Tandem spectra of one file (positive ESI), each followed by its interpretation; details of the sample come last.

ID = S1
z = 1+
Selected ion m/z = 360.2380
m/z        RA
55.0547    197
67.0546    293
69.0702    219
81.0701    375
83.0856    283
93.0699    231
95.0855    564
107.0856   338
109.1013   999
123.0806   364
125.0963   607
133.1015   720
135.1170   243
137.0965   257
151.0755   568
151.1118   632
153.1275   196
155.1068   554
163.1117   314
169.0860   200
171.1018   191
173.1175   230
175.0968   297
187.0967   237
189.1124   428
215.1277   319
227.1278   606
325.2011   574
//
Ion formula C18H34NO6+; adduct and structure open. (p = 0.96). Retention 299 s.
Peak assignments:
55.0547 C4H7+
67.0546 C5H7+
69.0702 C5H9+
81.0701 C6H9+
83.0856 C6H11+
93.0699 C7H9+
95.0855 C7H11+
107.0856 C8H11+
109.1013 C8H13+
123.0806 C8H11O+
125.0963 C8H13O+
133.1015 C10H13+
135.1170 C10H15+
137.0965 C9H13O+
151.0755 C9H11O2+
151.1118 C10H15O+
153.1275 C10H17O+
155.1068 C9H15O2+
163.1117 C11H15O+ loss of C7H19NO5
169.0860 C9H13O3+ loss of C9H21NO3
171.1018 C9H15O3+ loss of C9H19NO3
173.1175 C9H17O3+ loss of C9H17NO3
175.0968 C8H15O4+ loss of C10H19NO2
187.0967 C9H15O4+ loss of C9H19NO2
189.1124 C9H17O4+ loss of C9H17NO2
215.1277 C11H19O4+ loss of C7H15NO2
227.1278 C12H19O4+ loss of C6H15NO2
325.2011 C18H29O5+ loss of H2O + NH3

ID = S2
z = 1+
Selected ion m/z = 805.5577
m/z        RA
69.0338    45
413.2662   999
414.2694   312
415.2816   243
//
No annotation. Retention 300 s.

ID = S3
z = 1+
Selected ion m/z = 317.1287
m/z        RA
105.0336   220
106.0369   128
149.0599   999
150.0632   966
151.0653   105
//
No confident match or formula. Retention 305 s.

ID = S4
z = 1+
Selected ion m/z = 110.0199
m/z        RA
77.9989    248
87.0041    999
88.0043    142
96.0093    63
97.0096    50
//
Unknown. Retention 306 s.

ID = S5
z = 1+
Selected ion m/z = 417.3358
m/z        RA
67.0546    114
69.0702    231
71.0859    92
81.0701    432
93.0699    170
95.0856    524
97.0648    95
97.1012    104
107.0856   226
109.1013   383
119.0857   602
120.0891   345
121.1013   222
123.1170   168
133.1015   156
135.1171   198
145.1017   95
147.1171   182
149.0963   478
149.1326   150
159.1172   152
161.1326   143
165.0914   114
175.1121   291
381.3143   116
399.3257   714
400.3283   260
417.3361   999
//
C27H45O3+; most likely C27H44O3 as [M+H]+. No structure assigned. (p = 0.75). Retention 307 s.
Structure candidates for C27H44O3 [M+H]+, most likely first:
3beta,26-dihydroxycholest-5-en-7-one, CC(CO)CCCC(C)C1CCC2C3C(=O)C=C4CC(O)CCC4(C)C3CCC12C, p=14%
7-keto-25-hydroxycholesterol, CC(CCCC(C)(C)O)C1CCC2C3C(=O)C=C4CC(O)CCC4(C)C3CCC12C, p=4%
CC(CCC(C)(C)O)C1CCC2C3C(=O)C=C4CC(C)(O)CCC4(C)C3CCC12C, p=3%
other, p=79%
Peak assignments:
67.0546 C5H7+
69.0702 C5H9+
71.0859 C5H11+
81.0701 C6H9+
93.0699 C7H9+
95.0856 C7H11+
97.0648 C6H9O+
97.1012 C7H13+
107.0856 C8H11+
109.1013 C8H13+
119.0857 C9H11+
121.1013 C9H13+
123.1170 C9H15+
133.1015 C10H13+
135.1171 C10H15+
145.1017 C11H13+
147.1171 C11H15+
149.0963 C10H13O+
149.1326 C11H17+
159.1172 C12H15+
161.1326 C12H17+
165.0914 C10H13O2+
175.1121 C12H15O+
381.3143 C27H41O+ loss of 2 H2O
399.3257 C27H43O2+ loss of H2O
417.3361 C27H45O3+ precursor

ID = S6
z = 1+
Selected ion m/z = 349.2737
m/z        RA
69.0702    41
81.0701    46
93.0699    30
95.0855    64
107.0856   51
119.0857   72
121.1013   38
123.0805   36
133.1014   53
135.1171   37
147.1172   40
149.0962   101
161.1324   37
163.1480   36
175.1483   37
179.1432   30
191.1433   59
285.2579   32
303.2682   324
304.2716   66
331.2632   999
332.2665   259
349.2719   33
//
C22H37O3+; most likely C22H36O3 as [M+H]+. No structure assigned. (p = 0.83). Retention 307 s.
Peak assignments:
69.0702 C5H9+
81.0701 C6H9+
95.0855 C7H11+
107.0856 C8H11+
119.0857 C9H11+
133.1014 C10H13+
147.1172 C11H15+
149.0962 C10H13O+
191.1433 C13H19O+ loss of C9H18O2
303.2682 C21H35O+ loss of CH2O2
331.2632 C22H35O2+ loss of H2O
349.2719 C22H37O3+ precursor

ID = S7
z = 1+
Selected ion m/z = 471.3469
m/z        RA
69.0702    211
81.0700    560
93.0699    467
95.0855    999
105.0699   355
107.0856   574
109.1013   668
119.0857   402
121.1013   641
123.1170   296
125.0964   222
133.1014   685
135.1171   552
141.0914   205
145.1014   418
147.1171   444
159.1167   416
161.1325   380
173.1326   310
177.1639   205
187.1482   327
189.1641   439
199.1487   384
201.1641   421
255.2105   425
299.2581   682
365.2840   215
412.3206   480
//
Ion formula C30H47O4+; adduct and structure open. (p = 0.99). Retention 307 s.
Peak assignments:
69.0702 C5H9+
81.0700 C6H9+
93.0699 C7H9+
95.0855 C7H11+
105.0699 C8H9+
107.0856 C8H11+
109.1013 C8H13+
119.0857 C9H11+
121.1013 C9H13+
123.1170 C9H15+
125.0964 C8H13O+
133.1014 C10H13+
135.1171 C10H15+
141.0914 C8H13O2+
145.1014 C11H13+
147.1171 C11H15+
159.1167 C12H15+
161.1325 C12H17+
173.1326 C13H17+
177.1639 C13H21+
187.1482 C14H19+
189.1641 C14H21+
199.1487 C15H19+
201.1641 C15H21+
255.2105 C19H27+
299.2581 C18H35O3+ loss of C12H12O
365.2840 C26H37O+ loss of C4H10O3

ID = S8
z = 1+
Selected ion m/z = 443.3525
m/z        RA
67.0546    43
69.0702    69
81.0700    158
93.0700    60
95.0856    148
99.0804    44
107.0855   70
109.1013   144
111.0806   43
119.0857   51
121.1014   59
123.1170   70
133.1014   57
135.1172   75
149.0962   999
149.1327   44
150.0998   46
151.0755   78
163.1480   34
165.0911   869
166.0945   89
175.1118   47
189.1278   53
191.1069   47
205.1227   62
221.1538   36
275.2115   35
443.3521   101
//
Ion formula C29H47O3+; adduct and structure open. (p = 0.99). Retention 307 s.
Peak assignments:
67.0546 C5H7+
69.0702 C5H9+
81.0700 C6H9+
93.0700 C7H9+
95.0856 C7H11+
99.0804 C6H11O+
107.0855 C8H11+
109.1013 C8H13+
111.0806 C7H11O+
119.0857 C9H11+
121.1014 C9H13+
123.1170 C9H15+
133.1014 C10H13+
135.1172 C10H15+
149.0962 C10H13O+
149.1327 C11H17+
151.0755 C9H11O2+
165.0911 C10H13O2+
175.1118 C12H15O+
189.1278 C13H17O+
191.1069 C12H15O2+
205.1227 C13H17O2+
443.3521 C29H47O3+ precursor

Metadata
Organism or sample type: Homo sapiens
Mass spectrometer: Q Exactive
Study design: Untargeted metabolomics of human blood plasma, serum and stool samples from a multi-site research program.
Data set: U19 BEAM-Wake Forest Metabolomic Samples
